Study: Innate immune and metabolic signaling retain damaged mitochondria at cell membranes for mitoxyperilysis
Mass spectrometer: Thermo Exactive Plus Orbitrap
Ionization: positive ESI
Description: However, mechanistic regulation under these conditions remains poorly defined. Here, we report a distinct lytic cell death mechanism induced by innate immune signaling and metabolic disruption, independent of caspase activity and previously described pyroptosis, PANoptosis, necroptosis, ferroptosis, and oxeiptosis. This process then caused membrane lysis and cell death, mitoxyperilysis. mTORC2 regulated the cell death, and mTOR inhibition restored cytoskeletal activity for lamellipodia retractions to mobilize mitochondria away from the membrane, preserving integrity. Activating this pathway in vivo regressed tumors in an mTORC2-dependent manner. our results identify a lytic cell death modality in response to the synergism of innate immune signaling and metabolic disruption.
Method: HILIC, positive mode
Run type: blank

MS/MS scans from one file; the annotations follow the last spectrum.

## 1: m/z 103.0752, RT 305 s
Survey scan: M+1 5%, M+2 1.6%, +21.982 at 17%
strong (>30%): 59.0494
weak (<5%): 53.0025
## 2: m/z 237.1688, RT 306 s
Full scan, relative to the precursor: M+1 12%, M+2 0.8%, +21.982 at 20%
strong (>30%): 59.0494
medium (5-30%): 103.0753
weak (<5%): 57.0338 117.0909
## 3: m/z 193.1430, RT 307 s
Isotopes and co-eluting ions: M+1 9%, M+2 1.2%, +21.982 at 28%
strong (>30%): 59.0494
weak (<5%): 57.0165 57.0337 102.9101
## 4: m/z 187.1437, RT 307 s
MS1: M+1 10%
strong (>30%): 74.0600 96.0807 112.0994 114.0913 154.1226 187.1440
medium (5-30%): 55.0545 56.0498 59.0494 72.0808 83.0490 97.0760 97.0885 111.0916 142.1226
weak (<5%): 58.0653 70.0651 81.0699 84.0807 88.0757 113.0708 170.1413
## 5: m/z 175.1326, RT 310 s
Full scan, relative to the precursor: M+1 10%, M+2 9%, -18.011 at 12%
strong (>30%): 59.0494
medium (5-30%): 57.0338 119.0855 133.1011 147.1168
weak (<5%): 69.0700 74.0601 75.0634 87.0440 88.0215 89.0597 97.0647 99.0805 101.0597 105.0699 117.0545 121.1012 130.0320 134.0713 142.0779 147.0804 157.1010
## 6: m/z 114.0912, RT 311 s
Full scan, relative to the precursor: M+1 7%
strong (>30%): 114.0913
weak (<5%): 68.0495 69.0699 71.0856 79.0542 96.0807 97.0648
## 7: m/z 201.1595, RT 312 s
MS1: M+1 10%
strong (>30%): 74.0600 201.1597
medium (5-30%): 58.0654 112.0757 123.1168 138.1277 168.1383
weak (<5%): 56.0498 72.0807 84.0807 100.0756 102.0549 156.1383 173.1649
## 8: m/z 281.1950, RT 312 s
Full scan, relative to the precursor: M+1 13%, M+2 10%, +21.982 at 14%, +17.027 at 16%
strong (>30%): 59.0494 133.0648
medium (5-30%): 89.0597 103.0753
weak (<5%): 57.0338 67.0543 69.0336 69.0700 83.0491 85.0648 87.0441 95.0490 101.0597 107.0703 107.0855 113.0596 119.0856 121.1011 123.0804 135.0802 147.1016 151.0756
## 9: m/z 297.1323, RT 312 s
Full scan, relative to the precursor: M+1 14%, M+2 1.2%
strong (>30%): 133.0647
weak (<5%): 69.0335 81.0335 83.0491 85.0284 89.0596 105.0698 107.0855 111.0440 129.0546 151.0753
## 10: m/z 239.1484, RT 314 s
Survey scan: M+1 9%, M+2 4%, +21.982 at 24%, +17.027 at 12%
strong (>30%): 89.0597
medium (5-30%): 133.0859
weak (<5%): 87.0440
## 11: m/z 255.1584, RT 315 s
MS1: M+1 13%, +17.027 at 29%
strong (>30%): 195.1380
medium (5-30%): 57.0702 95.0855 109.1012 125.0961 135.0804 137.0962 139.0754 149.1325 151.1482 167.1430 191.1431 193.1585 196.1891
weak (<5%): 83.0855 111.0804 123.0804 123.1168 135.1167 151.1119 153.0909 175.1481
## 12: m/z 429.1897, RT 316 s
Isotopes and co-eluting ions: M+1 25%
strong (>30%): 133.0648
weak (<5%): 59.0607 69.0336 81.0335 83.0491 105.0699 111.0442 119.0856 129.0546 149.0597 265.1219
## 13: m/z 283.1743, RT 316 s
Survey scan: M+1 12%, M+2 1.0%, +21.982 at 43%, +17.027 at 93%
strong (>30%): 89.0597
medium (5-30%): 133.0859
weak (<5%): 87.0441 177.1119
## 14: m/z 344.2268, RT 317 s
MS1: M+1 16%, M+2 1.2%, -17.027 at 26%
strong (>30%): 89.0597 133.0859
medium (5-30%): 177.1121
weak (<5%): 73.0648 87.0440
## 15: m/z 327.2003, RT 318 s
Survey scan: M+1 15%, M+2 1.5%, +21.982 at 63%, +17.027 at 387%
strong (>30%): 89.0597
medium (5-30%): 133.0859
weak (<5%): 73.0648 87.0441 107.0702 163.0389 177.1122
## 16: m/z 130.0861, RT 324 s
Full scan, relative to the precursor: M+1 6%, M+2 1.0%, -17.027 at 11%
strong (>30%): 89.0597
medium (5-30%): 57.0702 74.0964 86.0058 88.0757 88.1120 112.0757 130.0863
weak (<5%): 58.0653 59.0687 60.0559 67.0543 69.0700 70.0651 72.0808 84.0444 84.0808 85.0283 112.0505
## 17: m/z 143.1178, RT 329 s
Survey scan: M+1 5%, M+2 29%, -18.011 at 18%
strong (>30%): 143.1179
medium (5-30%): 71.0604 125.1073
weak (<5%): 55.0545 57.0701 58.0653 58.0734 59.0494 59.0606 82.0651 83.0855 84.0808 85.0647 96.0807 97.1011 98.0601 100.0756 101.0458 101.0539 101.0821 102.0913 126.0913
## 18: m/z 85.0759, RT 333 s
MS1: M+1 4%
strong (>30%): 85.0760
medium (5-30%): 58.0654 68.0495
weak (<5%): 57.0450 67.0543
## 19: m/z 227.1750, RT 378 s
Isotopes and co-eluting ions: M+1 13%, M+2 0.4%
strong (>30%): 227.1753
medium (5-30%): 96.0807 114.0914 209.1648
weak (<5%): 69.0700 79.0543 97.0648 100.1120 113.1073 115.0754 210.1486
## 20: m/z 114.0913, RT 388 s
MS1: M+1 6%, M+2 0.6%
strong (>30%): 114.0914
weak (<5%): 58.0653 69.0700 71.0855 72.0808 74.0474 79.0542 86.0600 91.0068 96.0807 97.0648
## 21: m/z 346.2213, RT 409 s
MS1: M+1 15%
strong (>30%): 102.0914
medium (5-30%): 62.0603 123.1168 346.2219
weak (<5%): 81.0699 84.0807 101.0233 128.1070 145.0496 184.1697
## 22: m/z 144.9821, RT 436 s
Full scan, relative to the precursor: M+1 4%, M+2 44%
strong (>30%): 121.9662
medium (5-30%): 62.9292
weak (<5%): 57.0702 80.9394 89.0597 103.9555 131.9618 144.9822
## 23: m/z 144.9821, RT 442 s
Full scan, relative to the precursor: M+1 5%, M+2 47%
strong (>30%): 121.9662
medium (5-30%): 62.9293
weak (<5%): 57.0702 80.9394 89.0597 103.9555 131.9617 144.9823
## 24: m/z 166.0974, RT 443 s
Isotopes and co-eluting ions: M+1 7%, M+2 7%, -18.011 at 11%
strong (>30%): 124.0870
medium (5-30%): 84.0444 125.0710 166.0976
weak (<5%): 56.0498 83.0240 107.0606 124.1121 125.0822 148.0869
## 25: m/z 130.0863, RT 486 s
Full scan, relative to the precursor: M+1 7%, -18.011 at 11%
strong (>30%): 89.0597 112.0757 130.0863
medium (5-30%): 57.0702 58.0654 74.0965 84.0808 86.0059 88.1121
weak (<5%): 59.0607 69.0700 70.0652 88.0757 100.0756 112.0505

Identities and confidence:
1 (103.0752): Composition C5H11O2+; not identified further. Possibly formed in the source.
Assigned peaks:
- 59.0494: C3H7O+ loss of C2H4O
2 (237.1688): Ion C11H25O5+, likely [M+H]+ of C11H24O5; structure open. Class: Organooxygen compounds.
Assigned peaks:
- 103.0753: C5H11O2+
- 59.0494: C3H7O+
- 57.0338: C3H5O+
3 (193.1430): Ion C9H21O4+, likely [M+H]+ of C9H20O4; structure open. Class: Organooxygen compounds.
Assigned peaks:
- 59.0494: C3H7O+
Chance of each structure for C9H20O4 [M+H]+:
- 2-[2-(2-hydroxypropoxy)propoxy]propan-1-ol, CC(O)COC(C)COC(C)CO, p=15%
- 3-[3-(3-hydroxypropoxy)propoxy]propan-1-ol, OCCCOCCCOCCCO, p=10%
- something else, p=75%
4 (187.1437): Ion C9H19N2O2+, likely [M+H]+ of C9H18N2O2; structure open.
Assigned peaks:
- 187.1440: precursor
- 142.1226: C8H16NO+ loss of CH3NO
- 114.0913: C6H12NO+ loss of C3H7NO
- 111.0916: C6H11N2+ loss of C3H8O2
- 97.0760: C5H9N2+ loss of C4H10O2
- 96.0807: C6H10N+ loss of C3H9NO2
- 83.0490: C5H7O+
- 74.0600: C3H8NO+
- 72.0808: C4H10N+
- 59.0494: C3H7O+
- 56.0498: C3H6N+
- 55.0545: C4H7+
Chance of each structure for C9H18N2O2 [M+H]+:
- CC1(C)CC(=NO)CC(C)(C)N1O, p=25%
- 5-ethyl-3-hydroxy-2,2,4,4-tetramethyl-1-oxidoimidazol-1-ium, CCC1=[N+]([O-])C(C)(C)N(O)C1(C)C, p=11%
- 3-hydroxy-2,2,4,4,6-pentamethyl-1-oxido-5H-pyrimidin-1-ium, CC1=[N+]([O-])C(C)(C)N(O)C(C)(C)C1, p=7%
- CC1=[N+]([O-])C(C)C(C)N(O)C1(C)C, p=5%
- something else, p=52%
5 (175.1326): Ion C9H19O3+, likely [M+H]+ of C9H18O3; structure open.
Assigned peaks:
- 99.0805: C6H11O+ loss of C3H8O2
- 87.0440: C4H7O2+ loss of C5H12O
- 59.0494: C3H7O+
- 57.0338: C3H5O+
Chance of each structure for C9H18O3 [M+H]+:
- 2,4,6-Triethyl-1,3,5-trioxane, CCC1OC(CC)OC(CC)O1, p=49%
- something else, p=51%
6 (114.0912): Composition C6H12NO+; not identified further.
Assigned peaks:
- 114.0913: precursor
- 97.0648: C6H9O+ loss of NH3
- 96.0807: C6H10N+ loss of H2O
- 79.0542: C6H7+ loss of H2O + NH3
- 71.0856: C5H11+ loss of HNCO
- 69.0699: C5H9+ loss of CH3NO
- 68.0495: C4H6N+ loss of C2H6O
7 (201.1595): Ion C10H21N2O2+, likely [M+H]+ of C10H20N2O2; structure open.
Assigned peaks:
- 201.1597: precursor
- 156.1383: C9H18NO+ loss of CH3NO
- 138.1277: C9H16N+ loss of CH5NO2
- 123.1168: C9H15+ loss of CH6N2O2
- 112.0757: C6H10NO+ loss of C4H11NO
- 74.0600: C3H8NO+
- 58.0654: C3H8N+
Chance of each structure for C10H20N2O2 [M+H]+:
- N-(1-hydroxy-2,2,6,6-tetramethylpiperidin-4-yl)formamide, CC1(C)CC(NC=O)CC(C)(C)N1O, p=62%
- something else, p=38%
8 (281.1950): Ion C13H29O6+, likely [M+H]+ of C13H28O6; structure open. Class: Organooxygen compounds.
Assigned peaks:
- 133.0648: C9H9O+
- 123.0804: C8H11O+
- 107.0855: C8H11+
- 103.0753: C5H11O2+
- 89.0597: C4H9O2+
- 59.0494: C3H7O+
- 57.0338: C3H5O+
9 (297.1323): Ion C15H21O6+, likely [M+H]+ of C15H20O6; structure open.
Assigned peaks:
- 133.0647: C9H9O+
10 (239.1484): Composition C10H23O6+; not identified further.
Assigned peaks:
- 133.0859: C6H13O3+
- 89.0597: C4H9O2+
Chance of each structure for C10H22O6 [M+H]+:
- pentaethylene glycol, OCCOCCOCCOCCOCCO, p=36%
- something else, p=64%
11 (255.1584): Ion C14H23O4+, likely [M+H]+ of C14H22O4; structure open.
Assigned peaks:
- 195.1380: C12H19O2+ loss of C2H4O2
- 193.1585: C13H21O+ loss of CH2O3
- 191.1431: C13H19O+ loss of CH2O2 + H2O
- 175.1481: C13H19+ loss of CH4O4
- 167.1430: C11H19O+ loss of C3H4O3
- 153.0909: C9H13O2+
- 151.1482: C11H19+
- 149.1325: C11H17+
- 139.0754: C8H11O2+
- 137.0962: C9H13O+
- 135.0804: C9H11O+
- 125.0961: C8H13O+
- 123.0804: C8H11O+
- 111.0804: C7H11O+
- 109.1012: C8H13+
- 95.0855: C7H11+
- 57.0702: C4H9+
12 (429.1897): Tentative composition C24H29O7+.
Assigned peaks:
- 133.0648: C9H9O+
13 (283.1743): Composition C12H27O7+; not identified further. Class: Organooxygen compounds. Possibly formed in the source.
Assigned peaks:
- 133.0859: C6H13O3+
- 89.0597: C4H9O2+
14 (344.2268): heptaethylene glycol, OCCOCCOCCOCCOCCOCCOCCO or a close isomer (C14H30O8, [M+NH4]+). Class: Organooxygen compounds.
Assigned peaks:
- 177.1121: C8H17O4+
- 133.0859: C6H13O3+
- 89.0597: C4H9O2+
Chance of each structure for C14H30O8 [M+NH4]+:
- heptaethylene glycol, OCCOCCOCCOCCOCCOCCOCCO, p=47%
- something else, p=53%
15 (327.2003): heptaethylene glycol, OCCOCCOCCOCCOCCOCCOCCO; C14H30O8, [M+H]+. No standard was run. Class: Organooxygen compounds.
Assigned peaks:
- 133.0859: C6H13O3+
- 89.0597: C4H9O2+
Chance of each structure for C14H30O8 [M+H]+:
- heptaethylene glycol, OCCOCCOCCOCCOCCOCCOCCO, p=97%
- something else, p=3%
16 (130.0861): Composition C6H12NO2+; not identified further.
Assigned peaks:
- 130.0863: precursor
- 112.0757: C6H10NO+ loss of H2O
- 89.0597: C4H9O2+ loss of C2H3N
- 88.0757: C4H10NO+ loss of C2H2O
- 84.0808: C5H10N+ loss of CH2O2
- 74.0964: C4H12N+ loss of C2O2
- 57.0702: C4H9+ loss of C2H3NO2
17 (143.1178): Composition C7H15N2O+; not identified further.
Assigned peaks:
- 143.1179: precursor
- 126.0913: C7H12NO+ loss of NH3
- 125.1073: C7H13N2+ loss of H2O
- 102.0913: C5H12NO+ loss of C2H3N
- 98.0601: C5H8NO+ loss of C2H7N
- 96.0807: C6H10N+ loss of CH5NO
- 85.0647: C5H9O+ loss of C2H6N2
- 84.0808: C5H10N+ loss of C2H5NO
- 83.0855: C6H11+ loss of CH4N2O
- 71.0604: C3H7N2+ loss of C4H8O
- 59.0606: C2H7N2+ loss of C5H8O
- 59.0494: C3H7O+ loss of C4H8N2
- 57.0701: C4H9+ loss of C3H6N2O
- 55.0545: C4H7+ loss of C3H8N2O
18 (85.0759): Composition C4H9N2+; not identified further.
Assigned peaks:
- 85.0760: precursor
- 68.0495: C4H6N+ loss of NH3
- 58.0654: C3H8N+ loss of HCN
- 57.0450: C2H5N2+ loss of C2H4
Chance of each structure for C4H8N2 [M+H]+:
- 4-aminobutanenitrile, N#CCCCN, p=11%
- 3,4-dihydro-2H-pyrrol-5-amine, NC1=NCCC1, p=4%
- something else, p=85%
19 (227.1750): Composition C12H23N2O2+; not identified further.
Assigned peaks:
- 227.1753: precursor
- 209.1648: C12H21N2O+ loss of H2O
- 115.0754: C6H11O2+
- 114.0914: C6H12NO+
- 113.1073: C6H13N2+
- 97.0648: C6H9O+
- 96.0807: C6H10N+
- 79.0543: C6H7+
- 69.0700: C5H9+
20 (114.0913): Composition C6H12NO+; not identified further.
Assigned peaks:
- 114.0914: precursor
- 97.0648: C6H9O+ loss of NH3
- 96.0807: C6H10N+ loss of H2O
- 86.0600: C4H8NO+ loss of C2H4
- 79.0542: C6H7+ loss of H2O + NH3
- 72.0808: C4H10N+ loss of C2H2O
- 71.0855: C5H11+ loss of HNCO
- 69.0700: C5H9+ loss of CH3NO
- 58.0653: C3H8N+ loss of C3H4O
21 (346.2213): Composition C17H32NO6+; not identified further.
Assigned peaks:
- 346.2219: precursor
- 145.0496: C6H9O4+
- 128.1070: C7H14NO+
- 123.1168: C9H15+
- 102.0914: C5H12NO+
- 81.0699: C6H9+
- 62.0603: C2H8NO+
22 (144.9821): No annotation.
23 (144.9821): Unassigned.
24 (166.0974): Ion C8H12N3O+, likely [M+H]+ of C8H11N3O; structure open. Class: Organonitrogen compounds.
Assigned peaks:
- 166.0976: precursor
- 125.0710: C6H9N2O+ loss of C2H3N
- 124.0870: C6H10N3+ loss of C2H2O
- 84.0444: C4H6NO+ loss of C4H6N2
Chance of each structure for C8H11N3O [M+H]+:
- N-(2,5-dimethylpyrimidin-4-yl)acetamide, CC(=O)Nc1nc(C)ncc1C (in silico), p=8%
- N-(2,6-dimethylpyrimidin-4-yl)acetamide, CC(=O)Nc1cc(C)nc(C)n1 (in silico), p=6%
- N-(4,6-dimethylpyrimidin-2-yl)acetamide, CC(=O)Nc1nc(C)cc(C)n1, p=6%
- something else, p=80%
25 (130.0863): Composition C6H12NO2+; not identified further.
Assigned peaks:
- 130.0863: precursor
- 112.0757: C6H10NO+ loss of H2O
- 89.0597: C4H9O2+ loss of C2H3N
- 88.0757: C4H10NO+ loss of C2H2O
- 84.0808: C5H10N+ loss of CH2O2
- 74.0965: C4H12N+ loss of C2O2
- 58.0654: C3H8N+ loss of C3H4O2
- 57.0702: C4H9+ loss of C2H3NO2
